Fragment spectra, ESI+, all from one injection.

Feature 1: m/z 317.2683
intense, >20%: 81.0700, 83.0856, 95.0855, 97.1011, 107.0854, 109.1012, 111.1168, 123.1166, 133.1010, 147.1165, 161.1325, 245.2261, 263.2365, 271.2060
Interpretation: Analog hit: 8-hydroxy-8-(3-octyloxiran-2-yl)octanoic acid | CCCCCCCCC1OC1C(O)CCCCCCC(=O)O | [M+H]+ | delta +2.0157 | +H2. (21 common, 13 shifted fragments) Formula C18H36O4, [M+H]+. The formula is firmer than the structure. RT 677 s.
Peak formulas, by exact mass: m/z 81.0700 C6H9+; m/z 83.0856 C6H11+; m/z 95.0855 C7H11+; m/z 97.1011 C7H13+; m/z 107.0854 C8H11+; m/z 109.1012 C8H13+; m/z 111.1168 C8H15+; m/z 123.1166 C9H15+; m/z 133.1010 C10H13+; m/z 147.1165 C11H15+; m/z 161.1325 C12H17+; m/z 245.2261 C18H29+ (H8O4 lost); m/z 263.2365 C18H31O+ (3 H2O lost)

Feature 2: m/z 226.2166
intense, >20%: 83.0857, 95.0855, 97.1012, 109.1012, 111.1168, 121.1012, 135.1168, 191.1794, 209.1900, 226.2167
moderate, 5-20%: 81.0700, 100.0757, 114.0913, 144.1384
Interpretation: Ion formula probably C14H28NO+. RT 679 s.
Peak formulas, by exact mass: m/z 81.0700 C6H9+; m/z 83.0857 C6H11+; m/z 95.0855 C7H11+; m/z 97.1012 C7H13+; m/z 100.0757 C5H10NO+; m/z 109.1012 C8H13+; m/z 111.1168 C8H15+; m/z 114.0913 C6H12NO+; m/z 121.1012 C9H13+; m/z 144.1384 C8H18NO+ (C6H10 lost); m/z 191.1794 C14H23+ (H2O + NH3 lost); m/z 209.1900 C14H25O+ (NH3 lost); m/z 226.2167 C14H28NO+ precursor

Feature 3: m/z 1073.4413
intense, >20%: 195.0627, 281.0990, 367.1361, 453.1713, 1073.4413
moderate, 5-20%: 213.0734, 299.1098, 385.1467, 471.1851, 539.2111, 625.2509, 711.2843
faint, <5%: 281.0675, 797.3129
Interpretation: Likely formula C48H74O25 ([M+Na]+, ion C48H74NaO25+). Likely class: Carboxylic acids and derivatives. RT 654 s.
Peak formulas, by exact mass: m/z 195.0627 C8H12NaO4+; m/z 213.0734 C8H14NaO5+; m/z 281.0990 C12H18NaO6+; m/z 299.1098 C12H20NaO7+; m/z 367.1361 C16H24NaO8+; m/z 385.1467 C16H26NaO9+; m/z 625.2509 C30H41O14+; m/z 1073.4413 C48H74NaO25+ precursor
Candidates for C48H74O25 [M+Na]+, with the chance of each: CC(O)CC(=O)OC(C)CC(=O)OC(C)CC(=O)OC(C)CC(=O)OC(C)CC(=O)OC(C)CC(=O)OC(C)CC(=O)OC(C)CC(=O)OC(C)CC(=O)OC(C)CC(=O)OC(C)CC(=O)OC(C)CC(=O)O (in silico) (0.22); not listed (0.78)

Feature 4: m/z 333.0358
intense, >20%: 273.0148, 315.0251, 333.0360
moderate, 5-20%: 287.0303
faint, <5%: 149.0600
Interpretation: Formula C14H8N2O8 ([M+H]+), rings plus double bonds: 12. No structure assigned. RT 646 s.
Peak formulas, by exact mass: m/z 287.0303 C13H7N2O6+ (CH2O2 lost); m/z 333.0360 C14H9N2O8+ precursor

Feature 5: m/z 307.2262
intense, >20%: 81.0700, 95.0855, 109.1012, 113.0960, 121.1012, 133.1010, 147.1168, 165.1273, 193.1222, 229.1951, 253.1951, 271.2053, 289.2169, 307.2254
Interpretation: Likely formula C19H30O3 ([M+H]+, ion C19H31O3+). RT 649 s.
Peak formulas, by exact mass: m/z 81.0700 C6H9+; m/z 95.0855 C7H11+; m/z 109.1012 C8H13+; m/z 113.0960 C7H13O+; m/z 121.1012 C9H13+; m/z 133.1010 C10H13+; m/z 147.1168 C11H15+; m/z 165.1273 C11H17O+; m/z 193.1222 C12H17O2+; m/z 229.1951 C17H25+ (C2H6O3 lost); m/z 253.1951 C19H25+ (3 H2O lost); m/z 271.2053 C19H27O+ (2 H2O lost); m/z 289.2169 C19H29O2+ (H2O lost); m/z 307.2254 C19H31O3+ precursor

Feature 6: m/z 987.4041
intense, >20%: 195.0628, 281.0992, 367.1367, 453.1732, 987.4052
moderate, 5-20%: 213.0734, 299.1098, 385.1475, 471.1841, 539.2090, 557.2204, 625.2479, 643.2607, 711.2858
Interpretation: Likely formula C44H68O23 ([M+Na]+, ion C44H68NaO23+). Likely class: Carboxylic acids and derivatives. RT 642 s.
Peak formulas, by exact mass: m/z 195.0628 C8H12NaO4+; m/z 213.0734 C8H14NaO5+; m/z 281.0992 C12H18NaO6+; m/z 299.1098 C12H20NaO7+; m/z 987.4052 C44H68NaO23+ precursor
Candidates for C44H68O23 [M+Na]+, with the chance of each: CC(O)CC(=O)OC(C)CC(=O)OC(C)CC(=O)OC(C)CC(=O)OC(C)CC(=O)OC(C)CC(=O)OC(C)CC(=O)OC(C)CC(=O)OC(C)CC(=O)OC(C)CC(=O)OC(C)CC(=O)O (in silico) (0.22); not listed (0.78)

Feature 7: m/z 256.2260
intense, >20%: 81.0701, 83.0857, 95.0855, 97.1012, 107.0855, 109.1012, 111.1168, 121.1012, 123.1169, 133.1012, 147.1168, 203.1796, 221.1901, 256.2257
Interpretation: The ion is C15H30NO2+. RT 647 s.
Peak formulas, by exact mass: m/z 81.0701 C6H9+; m/z 83.0857 C6H11+; m/z 95.0855 C7H11+; m/z 97.1012 C7H13+; m/z 107.0855 C8H11+; m/z 109.1012 C8H13+; m/z 111.1168 C8H15+; m/z 121.1012 C9H13+; m/z 123.1169 C9H15+; m/z 133.1012 C10H13+; m/z 203.1796 C15H23+ (2 H2O + NH3 lost); m/z 221.1901 C15H25O+ (H2O + NH3 lost); m/z 256.2257 C15H30NO2+ precursor

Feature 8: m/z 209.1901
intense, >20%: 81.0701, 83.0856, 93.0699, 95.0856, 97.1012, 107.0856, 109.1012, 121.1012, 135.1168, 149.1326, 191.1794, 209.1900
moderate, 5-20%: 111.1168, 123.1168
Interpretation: The ion is C14H25O+. RT 674 s.
Peak formulas, by exact mass: m/z 81.0701 C6H9+; m/z 83.0856 C6H11+; m/z 93.0699 C7H9+; m/z 95.0856 C7H11+; m/z 97.1012 C7H13+; m/z 107.0856 C8H11+; m/z 109.1012 C8H13+; m/z 111.1168 C8H15+ (C6H10O lost); m/z 121.1012 C9H13+ (C5H12O lost); m/z 123.1168 C9H15+ (C5H10O lost); m/z 135.1168 C10H15+ (C4H10O lost); m/z 149.1326 C11H17+ (C3H8O lost); m/z 191.1794 C14H23+ (H2O lost); m/z 209.1900 C14H25O+ precursor

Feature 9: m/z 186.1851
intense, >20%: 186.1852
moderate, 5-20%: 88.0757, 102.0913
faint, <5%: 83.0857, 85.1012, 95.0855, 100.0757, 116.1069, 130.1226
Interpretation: Likely formula C11H23NO ([M+H]+, ion C11H24NO+). RT 660 s.
Peak formulas, by exact mass: m/z 85.1012 C6H13+; m/z 88.0757 C4H10NO+ (C7H14 lost); m/z 100.0757 C5H10NO+ (C6H14 lost); m/z 102.0913 C5H12NO+ (C6H12 lost); m/z 116.1069 C6H14NO+ (C5H10 lost); m/z 130.1226 C7H16NO+ (C4H8 lost); m/z 186.1852 C11H24NO+ precursor
Candidates for C11H23NO [M+H]+, with the chance of each: undecanamide, CCCCCCCCCCC(N)=O (0.49); not listed (0.51)

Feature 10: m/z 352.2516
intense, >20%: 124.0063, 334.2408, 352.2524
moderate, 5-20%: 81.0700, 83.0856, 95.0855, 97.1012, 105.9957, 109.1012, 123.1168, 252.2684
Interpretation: Likely formula C17H37NO4S ([M+H]+, ion C17H38NO4S+). RT 654 s.
Peak formulas, by exact mass: m/z 81.0700 C6H9+; m/z 83.0856 C6H11+; m/z 95.0855 C7H11+; m/z 97.1012 C7H13+; m/z 105.9957 C2H4NO2S+; m/z 109.1012 C8H13+; m/z 123.1168 C9H15+; m/z 124.0063 C2H6NO3S+; m/z 252.2684 C17H34N+ (H4O4S lost); m/z 334.2408 C17H36NO3S+ (H2O lost); m/z 352.2524 C17H38NO4S+ precursor
Candidates for C17H37NO4S [M+H]+, with the chance of each: Capnine, CC(C)CCCCCCCCCCCC(O)C(N)CS(=O)(=O)O (0.30); CCCCCCCCCCCCCCC(O)C(N)CS(=O)(=O)O (in silico) (0.08); not listed (0.62)

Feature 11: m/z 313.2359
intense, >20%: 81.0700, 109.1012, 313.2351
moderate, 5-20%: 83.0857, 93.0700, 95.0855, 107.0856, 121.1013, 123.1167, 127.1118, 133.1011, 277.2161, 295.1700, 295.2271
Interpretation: Likely formula C18H32O4 ([M+H]+, ion C18H33O4+). RT 678 s.
Peak formulas, by exact mass: m/z 81.0700 C6H9+; m/z 83.0857 C6H11+; m/z 93.0700 C7H9+; m/z 95.0855 C7H11+; m/z 107.0856 C8H11+; m/z 109.1012 C8H13+; m/z 121.1013 C9H13+; m/z 123.1167 C9H15+; m/z 127.1118 C8H15O+; m/z 133.1011 C10H13+; m/z 277.2161 C18H29O2+ (2 H2O lost); m/z 295.2271 C18H31O3+ (H2O lost); m/z 313.2351 C18H33O4+ precursor

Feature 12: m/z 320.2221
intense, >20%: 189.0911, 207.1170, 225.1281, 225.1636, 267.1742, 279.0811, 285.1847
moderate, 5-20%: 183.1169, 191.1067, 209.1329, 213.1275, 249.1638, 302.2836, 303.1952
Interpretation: Likely formula C19H26O3 ([M+NH4]+, ion C19H30NO3+). RT 666 s.
Peak formulas, by exact mass: m/z 189.0911 C12H13O2+; m/z 191.1067 C12H15O2+; m/z 207.1170 C16H15+; m/z 209.1329 C16H17+; m/z 225.1281 C16H17O+ (C3H13NO2 lost); m/z 225.1636 C17H21+ (C2H9NO3 lost); m/z 249.1638 C19H21+ (H9NO3 lost); m/z 267.1742 C19H23O+ (2 H2O + NH3 lost); m/z 285.1847 C19H25O2+ (H2O + NH3 lost); m/z 303.1952 C19H27O3+ (NH3 lost)

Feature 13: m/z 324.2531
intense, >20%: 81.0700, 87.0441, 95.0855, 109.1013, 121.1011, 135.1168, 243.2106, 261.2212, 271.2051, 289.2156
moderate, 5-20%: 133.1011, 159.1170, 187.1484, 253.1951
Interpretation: Likely formula C19H30O3 ([M+NH4]+, ion C19H34NO3+). RT 681 s.
Peak formulas, by exact mass: m/z 81.0700 C6H9+; m/z 87.0441 C4H7O2+; m/z 95.0855 C7H11+; m/z 109.1013 C8H13+; m/z 121.1011 C9H13+; m/z 133.1011 C10H13+; m/z 135.1168 C10H15+; m/z 159.1170 C12H15+; m/z 243.2106 C18H27+ (CH7NO3 lost); m/z 253.1951 C19H25+ (H9NO3 lost); m/z 261.2212 C18H29O+ (CH5NO2 lost); m/z 271.2051 C19H27O+ (2 H2O + NH3 lost); m/z 289.2156 C19H29O2+ (H2O + NH3 lost)

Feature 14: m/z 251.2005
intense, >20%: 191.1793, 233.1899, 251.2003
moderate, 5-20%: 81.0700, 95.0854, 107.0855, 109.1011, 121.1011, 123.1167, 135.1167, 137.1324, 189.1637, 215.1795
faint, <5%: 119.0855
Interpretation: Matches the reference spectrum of Sclareolide. Formula C16H26O2, ion [M+H]+, structure C12(C)CCC3C(C)(C)CCCC3(C)C1CC(=O)O2. RT 639 s.
Peak formulas, by exact mass: m/z 81.0700 C6H9+; m/z 95.0854 C7H11+; m/z 107.0855 C8H11+; m/z 109.1011 C8H13+; m/z 119.0855 C9H11+; m/z 121.1011 C9H13+; m/z 123.1167 C9H15+; m/z 135.1167 C10H15+; m/z 137.1324 C10H17+; m/z 189.1637 C14H21+ (C2H6O2 lost); m/z 191.1793 C14H23+ (C2H4O2 lost); m/z 215.1795 C16H23+ (2 H2O lost); m/z 233.1899 C16H25O+ (H2O lost); m/z 251.2003 C16H27O2+ precursor

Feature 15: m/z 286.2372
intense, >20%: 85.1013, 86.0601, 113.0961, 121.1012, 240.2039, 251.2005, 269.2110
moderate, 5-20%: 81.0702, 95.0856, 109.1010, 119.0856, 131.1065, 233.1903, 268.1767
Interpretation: The ion is C16H32NO3+. RT 683 s.
Peak formulas, by exact mass: m/z 81.0702 C6H9+; m/z 85.1013 C6H13+; m/z 95.0856 C7H11+; m/z 109.1010 C8H13+; m/z 113.0961 C7H13O+; m/z 119.0856 C9H11+; m/z 121.1012 C9H13+; m/z 131.1065 C7H15O2+; m/z 233.1903 C16H25O+ (2 H2O + NH3 lost); m/z 251.2005 C16H27O2+ (H2O + NH3 lost); m/z 269.2110 C16H29O3+ (NH3 lost)

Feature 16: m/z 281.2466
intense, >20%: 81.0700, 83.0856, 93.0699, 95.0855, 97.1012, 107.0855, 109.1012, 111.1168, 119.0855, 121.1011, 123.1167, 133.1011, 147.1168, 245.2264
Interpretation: The ion is C18H33O2+. Likely class: Fatty Acyls. RT 664 s.
Peak formulas, by exact mass: m/z 81.0700 C6H9+; m/z 83.0856 C6H11+; m/z 93.0699 C7H9+; m/z 95.0855 C7H11+; m/z 97.1012 C7H13+; m/z 107.0855 C8H11+; m/z 109.1012 C8H13+; m/z 111.1168 C8H15+; m/z 119.0855 C9H11+; m/z 121.1011 C9H13+; m/z 123.1167 C9H15+; m/z 133.1011 C10H13+; m/z 147.1168 C11H15+; m/z 245.2264 C18H29+ (2 H2O lost)

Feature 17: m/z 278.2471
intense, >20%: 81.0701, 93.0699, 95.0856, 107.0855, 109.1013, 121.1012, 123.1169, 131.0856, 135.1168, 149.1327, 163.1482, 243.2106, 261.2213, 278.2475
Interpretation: The ion is C18H32NO+. RT 670 s.
Peak formulas, by exact mass: m/z 81.0701 C6H9+; m/z 93.0699 C7H9+; m/z 95.0856 C7H11+; m/z 107.0855 C8H11+; m/z 109.1013 C8H13+; m/z 121.1012 C9H13+; m/z 123.1169 C9H15+; m/z 131.0856 C10H11+; m/z 135.1168 C10H15+; m/z 149.1327 C11H17+; m/z 163.1482 C12H19+; m/z 243.2106 C18H27+ (H2O + NH3 lost); m/z 261.2213 C18H29O+ (NH3 lost); m/z 278.2475 C18H32NO+ precursor

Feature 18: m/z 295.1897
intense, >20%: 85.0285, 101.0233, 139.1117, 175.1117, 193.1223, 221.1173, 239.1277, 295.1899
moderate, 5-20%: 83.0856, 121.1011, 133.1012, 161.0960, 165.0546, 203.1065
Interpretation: Likely formula C17H26O4 ([M+H]+, ion C17H27O4+). RT 637 s.
Peak formulas, by exact mass: m/z 83.0856 C6H11+; m/z 85.0285 C4H5O2+; m/z 101.0233 C4H5O3+; m/z 121.1011 C9H13+; m/z 133.1012 C10H13+; m/z 139.1117 C9H15O+; m/z 161.0960 C11H13O+; m/z 165.0546 C9H9O3+; m/z 175.1117 C12H15O+; m/z 193.1223 C12H17O2+; m/z 221.1173 C13H17O3+ (C4H10O lost); m/z 239.1277 C13H19O4+ (C4H8 lost); m/z 295.1899 C17H27O4+ precursor

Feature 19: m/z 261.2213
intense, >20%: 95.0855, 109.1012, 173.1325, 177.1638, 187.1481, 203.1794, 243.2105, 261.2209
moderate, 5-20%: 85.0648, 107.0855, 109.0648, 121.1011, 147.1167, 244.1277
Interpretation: The ion is C18H29O+. RT 675 s.
Peak formulas, by exact mass: m/z 85.0648 C5H9O+; m/z 95.0855 C7H11+; m/z 107.0855 C8H11+; m/z 109.0648 C7H9O+; m/z 109.1012 C8H13+; m/z 121.1011 C9H13+; m/z 147.1167 C11H15+; m/z 173.1325 C13H17+ (C5H12O lost); m/z 177.1638 C13H21+ (C5H8O lost); m/z 187.1481 C14H19+ (C4H10O lost); m/z 203.1794 C15H23+ (C3H6O lost); m/z 243.2105 C18H27+ (H2O lost); m/z 261.2209 C18H29O+ precursor

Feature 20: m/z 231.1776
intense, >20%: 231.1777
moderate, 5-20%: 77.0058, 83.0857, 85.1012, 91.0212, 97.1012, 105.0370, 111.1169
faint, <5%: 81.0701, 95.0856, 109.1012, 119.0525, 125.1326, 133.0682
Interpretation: Likely formula C13H26OS ([M+H]+, ion C13H27OS+). RT 662 s.
Peak formulas, by exact mass: m/z 77.0058 C2H5OS+; m/z 81.0701 C6H9+; m/z 83.0857 C6H11+; m/z 85.1012 C6H13+; m/z 91.0212 C3H7OS+; m/z 95.0856 C7H11+; m/z 97.1012 C7H13+; m/z 105.0370 C4H9OS+; m/z 109.1012 C8H13+; m/z 111.1169 C8H15+; m/z 119.0525 C5H11OS+; m/z 125.1326 C9H17+; m/z 133.0682 C6H13OS+ (C7H14 lost); m/z 231.1777 C13H27OS+ precursor

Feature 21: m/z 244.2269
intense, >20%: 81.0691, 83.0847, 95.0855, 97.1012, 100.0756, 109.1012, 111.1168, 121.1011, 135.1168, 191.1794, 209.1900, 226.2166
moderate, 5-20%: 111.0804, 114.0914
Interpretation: The ion is C14H30NO2+. RT 679 s.
Peak formulas, by exact mass: m/z 81.0691 C6H9+; m/z 83.0847 C6H11+; m/z 95.0855 C7H11+; m/z 97.1012 C7H13+; m/z 100.0756 C5H10NO+; m/z 109.1012 C8H13+; m/z 111.0804 C7H11O+; m/z 111.1168 C8H15+; m/z 114.0914 C6H12NO+; m/z 121.1011 C9H13+; m/z 191.1794 C14H23+ (2 H2O + NH3 lost); m/z 209.1900 C14H25O+ (H2O + NH3 lost); m/z 226.2166 C14H28NO+ (H2O lost)

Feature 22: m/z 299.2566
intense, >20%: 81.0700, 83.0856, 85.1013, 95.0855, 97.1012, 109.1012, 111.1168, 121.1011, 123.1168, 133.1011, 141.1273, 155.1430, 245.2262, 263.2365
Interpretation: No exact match. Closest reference: FA 18:2 ([M+H]+ 281.2475), shifted by +18.0106 (+H2O). 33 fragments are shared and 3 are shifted. Ion formula C18H35O3+. Likely change: water added: a hydrated form, or a less dehydrated ion of the same compound. The scaffold is a hypothesis. RT 675 s.
Peak formulas, by exact mass: m/z 81.0700 C6H9+; m/z 83.0856 C6H11+; m/z 85.1013 C6H13+; m/z 95.0855 C7H11+; m/z 97.1012 C7H13+; m/z 109.1012 C8H13+; m/z 111.1168 C8H15+; m/z 121.1011 C9H13+; m/z 123.1168 C9H15+; m/z 133.1011 C10H13+; m/z 141.1273 C9H17O+; m/z 155.1430 C10H19O+; m/z 245.2262 C18H29+ (3 H2O lost); m/z 263.2365 C18H31O+ (2 H2O lost)

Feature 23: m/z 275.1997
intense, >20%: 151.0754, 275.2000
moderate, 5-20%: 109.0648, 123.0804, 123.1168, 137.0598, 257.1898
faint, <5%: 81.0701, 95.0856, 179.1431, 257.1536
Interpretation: The ion is C18H27O2+. RT 674 s.
Peak formulas, by exact mass: m/z 95.0856 C7H11+; m/z 109.0648 C7H9O+; m/z 123.0804 C8H11O+; m/z 123.1168 C9H15+; m/z 137.0598 C8H9O2+; m/z 151.0754 C9H11O2+; m/z 257.1898 C18H25O+ (H2O lost); m/z 275.2000 C18H27O2+ precursor

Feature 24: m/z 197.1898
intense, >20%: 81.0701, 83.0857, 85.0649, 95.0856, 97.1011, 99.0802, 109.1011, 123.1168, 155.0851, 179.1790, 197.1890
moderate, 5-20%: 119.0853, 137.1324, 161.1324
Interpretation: The ion is C13H25O+. RT 649 s.
Peak formulas, by exact mass: m/z 81.0701 C6H9+; m/z 83.0857 C6H11+; m/z 85.0649 C5H9O+; m/z 95.0856 C7H11+; m/z 97.1011 C7H13+; m/z 99.0802 C6H11O+ (C7H14 lost); m/z 109.1011 C8H13+ (C5H12O lost); m/z 123.1168 C9H15+ (C4H10O lost); m/z 137.1324 C10H17+ (C3H8O lost); m/z 179.1790 C13H23+ (H2O lost); m/z 197.1890 C13H25O+ precursor

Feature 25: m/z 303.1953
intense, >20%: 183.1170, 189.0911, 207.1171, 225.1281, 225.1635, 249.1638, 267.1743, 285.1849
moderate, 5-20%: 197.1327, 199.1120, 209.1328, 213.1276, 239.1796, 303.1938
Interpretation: The ion is C19H27O3+. RT 666 s.
Peak formulas, by exact mass: m/z 183.1170 C14H15+; m/z 189.0911 C12H13O2+; m/z 197.1327 C15H17+; m/z 199.1120 C14H15O+; m/z 207.1171 C16H15+ (C3H12O3 lost); m/z 209.1328 C16H17+ (C3H10O3 lost); m/z 213.1276 C15H17O+ (C4H10O2 lost); m/z 225.1281 C16H17O+ (C3H10O2 lost); m/z 225.1635 C17H21+ (C2H6O3 lost); m/z 239.1796 C18H23+ (CH2O2 + H2O lost); m/z 249.1638 C19H21+ (3 H2O lost); m/z 267.1743 C19H23O+ (2 H2O lost); m/z 285.1849 C19H25O2+ (H2O lost); m/z 303.1938 C19H27O3+ precursor

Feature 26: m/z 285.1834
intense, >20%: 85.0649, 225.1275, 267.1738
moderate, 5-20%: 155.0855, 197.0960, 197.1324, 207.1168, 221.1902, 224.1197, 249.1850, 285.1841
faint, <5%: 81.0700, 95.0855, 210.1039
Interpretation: The ion is C19H25O2+. RT 644 s.
Peak formulas, by exact mass: m/z 81.0700 C6H9+; m/z 85.0649 C5H9O+; m/z 95.0855 C7H11+; m/z 155.0855 C12H11+; m/z 197.0960 C14H13O+ (C5H12O lost); m/z 197.1324 C15H17+ (C4H8O2 lost); m/z 207.1168 C16H15+ (C3H10O2 lost); m/z 224.1197 C16H16O+•; m/z 225.1275 C16H17O+ (C3H8O lost); m/z 267.1738 C19H23O+ (H2O lost); m/z 285.1841 C19H25O2+ precursor

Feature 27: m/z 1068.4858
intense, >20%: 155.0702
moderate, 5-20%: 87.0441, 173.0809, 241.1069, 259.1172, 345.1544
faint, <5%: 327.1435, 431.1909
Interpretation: Likely formula C48H74O25 ([M+NH4]+, ion C48H78NO25+). Likely class: Carboxylic acids and derivatives. RT 653 s.
Peak formulas, by exact mass: m/z 87.0441 C4H7O2+; m/z 155.0702 C8H11O3+; m/z 173.0809 C8H13O4+; m/z 241.1069 C12H17O5+; m/z 259.1172 C12H19O6+; m/z 327.1435 C16H23O7+; m/z 345.1544 C16H25O8+
Candidates for C48H74O25 [M+NH4]+, with the chance of each: CC(O)CC(=O)OC(C)CC(=O)OC(C)CC(=O)OC(C)CC(=O)OC(C)CC(=O)OC(C)CC(=O)OC(C)CC(=O)OC(C)CC(=O)OC(C)CC(=O)OC(C)CC(=O)OC(C)CC(=O)OC(C)CC(=O)O (in silico) (0.21); not listed (0.79)

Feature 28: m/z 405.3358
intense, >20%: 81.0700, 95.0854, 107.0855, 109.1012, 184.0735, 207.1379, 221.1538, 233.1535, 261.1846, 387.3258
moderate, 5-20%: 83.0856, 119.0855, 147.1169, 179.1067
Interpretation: The ion is C26H45O3+. RT 660 s.
Peak formulas, by exact mass: m/z 81.0700 C6H9+; m/z 83.0856 C6H11+; m/z 95.0854 C7H11+; m/z 107.0855 C8H11+; m/z 109.1012 C8H13+; m/z 119.0855 C9H11+; m/z 147.1169 C11H15+; m/z 179.1067 C11H15O2+; m/z 207.1379 C13H19O2+; m/z 221.1538 C14H21O2+; m/z 233.1535 C15H21O2+; m/z 261.1846 C17H25O2+; m/z 387.3258 C26H43O2+ (H2O lost)

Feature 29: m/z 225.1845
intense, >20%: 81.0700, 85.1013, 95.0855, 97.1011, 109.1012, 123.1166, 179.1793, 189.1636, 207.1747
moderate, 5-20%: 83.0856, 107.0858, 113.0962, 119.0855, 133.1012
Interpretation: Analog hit: 12-Hydroxy lauric acid | O=C(O)CCCCCCCCCCCO | [M+H-H2O]+ | delta +26.0157 | +C2H2. (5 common, 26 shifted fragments) Ion formula C14H25O2+. Reads as C2H2 more (two carbons and a double bond). The link is tentative. RT 660 s.
Peak formulas, by exact mass: m/z 81.0700 C6H9+; m/z 83.0856 C6H11+; m/z 85.1013 C6H13+; m/z 95.0855 C7H11+; m/z 97.1011 C7H13+; m/z 107.0858 C8H11+; m/z 109.1012 C8H13+; m/z 113.0962 C7H13O+; m/z 119.0855 C9H11+; m/z 123.1166 C9H15+; m/z 189.1636 C14H21+ (2 H2O lost); m/z 207.1747 C14H23O+ (H2O lost)

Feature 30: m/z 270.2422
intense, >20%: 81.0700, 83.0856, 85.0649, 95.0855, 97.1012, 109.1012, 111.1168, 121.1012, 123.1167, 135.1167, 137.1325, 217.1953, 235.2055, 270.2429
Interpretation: The ion is C16H32NO2+. RT 659 s.
Peak formulas, by exact mass: m/z 81.0700 C6H9+; m/z 83.0856 C6H11+; m/z 85.0649 C5H9O+; m/z 95.0855 C7H11+; m/z 97.1012 C7H13+; m/z 109.1012 C8H13+; m/z 111.1168 C8H15+; m/z 121.1012 C9H13+; m/z 123.1167 C9H15+; m/z 135.1167 C10H15+; m/z 137.1325 C10H17+; m/z 217.1953 C16H25+ (2 H2O + NH3 lost); m/z 235.2055 C16H27O+ (H2O + NH3 lost); m/z 270.2429 C16H32NO2+ precursor

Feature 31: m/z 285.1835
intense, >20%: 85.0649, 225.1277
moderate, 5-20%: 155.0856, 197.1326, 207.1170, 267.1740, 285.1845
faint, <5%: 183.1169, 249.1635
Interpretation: The ion is C19H25O2+. RT 667 s.
Peak formulas, by exact mass: m/z 85.0649 C5H9O+; m/z 155.0856 C12H11+; m/z 197.1326 C15H17+ (C4H8O2 lost); m/z 207.1170 C16H15+ (C3H10O2 lost); m/z 225.1277 C16H17O+ (C3H8O lost); m/z 267.1740 C19H23O+ (H2O lost); m/z 285.1845 C19H25O2+ precursor

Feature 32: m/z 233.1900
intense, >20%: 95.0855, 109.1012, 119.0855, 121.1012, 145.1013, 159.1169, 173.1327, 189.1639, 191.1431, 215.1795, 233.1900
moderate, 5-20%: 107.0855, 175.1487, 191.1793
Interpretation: The ion is C16H25O+. May be an in-source fragment. RT 642 s.
Peak formulas, by exact mass: m/z 95.0855 C7H11+; m/z 107.0855 C8H11+; m/z 109.1012 C8H13+; m/z 119.0855 C9H11+; m/z 121.1012 C9H13+; m/z 145.1013 C11H13+ (C5H12O lost); m/z 159.1169 C12H15+ (C4H10O lost); m/z 173.1327 C13H17+ (C3H8O lost); m/z 175.1487 C13H19+ (C3H6O lost); m/z 189.1639 C14H21+ (C2H4O lost); m/z 191.1431 C13H19O+ (C3H6 lost); m/z 191.1793 C14H23+ (C2H2O lost); m/z 215.1795 C16H23+ (H2O lost); m/z 233.1900 C16H25O+ precursor

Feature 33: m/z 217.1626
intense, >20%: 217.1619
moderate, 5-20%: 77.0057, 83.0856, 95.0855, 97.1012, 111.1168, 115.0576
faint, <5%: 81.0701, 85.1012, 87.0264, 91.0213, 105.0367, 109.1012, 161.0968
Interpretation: Likely formula C12H24OS ([M+H]+, ion C12H25OS+). RT 648 s.
Peak formulas, by exact mass: m/z 77.0057 C2H5OS+; m/z 81.0701 C6H9+; m/z 83.0856 C6H11+; m/z 85.1012 C6H13+; m/z 87.0264 C4H7S+; m/z 91.0213 C3H7OS+; m/z 95.0855 C7H11+; m/z 97.1012 C7H13+; m/z 105.0367 C4H9OS+; m/z 109.1012 C8H13+; m/z 111.1168 C8H15+; m/z 115.0576 C6H11S+; m/z 217.1619 C12H25OS+ precursor
